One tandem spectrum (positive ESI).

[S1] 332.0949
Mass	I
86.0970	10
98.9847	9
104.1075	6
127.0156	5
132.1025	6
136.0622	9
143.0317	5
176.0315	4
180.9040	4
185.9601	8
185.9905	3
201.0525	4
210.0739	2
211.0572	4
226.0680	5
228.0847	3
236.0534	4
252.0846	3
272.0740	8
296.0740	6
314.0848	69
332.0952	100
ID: Level 3: C11H19NO9 | [M+Na]+ | N-acetylneuraminate or isomer | CC(=O)NC1C(O)CC(O)(C(=O)O)OC1C(O)C(O)CO. Class: Organic oxygen compounds / Organooxygen compounds. Retention 0.4 min.
Fragment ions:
m/z 143.0317 C4H8NaO4+
m/z 210.0739 C8H13NNaO4+
m/z 228.0847 C8H15NNaO5+
m/z 252.0846 C10H15NNaO5+ (loss of CH4O4)
m/z 272.0740 C9H15NNaO7+ (loss of C2H4O2)
m/z 314.0848 C11H17NNaO8+ (loss of H2O)
m/z 332.0952 precursor

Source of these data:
Organism or sample type: Mus musculus
Mass spectrometer: Q Exactive Plus
Study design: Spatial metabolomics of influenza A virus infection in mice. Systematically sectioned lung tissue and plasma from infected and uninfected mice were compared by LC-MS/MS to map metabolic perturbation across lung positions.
Material: lung tissue
Extract: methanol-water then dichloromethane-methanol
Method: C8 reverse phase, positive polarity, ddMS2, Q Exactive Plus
Treatment: influenza A virus infection
Latitude and longitude as deposited: 35.19 N, 97.44 W
Health: influenza
Study: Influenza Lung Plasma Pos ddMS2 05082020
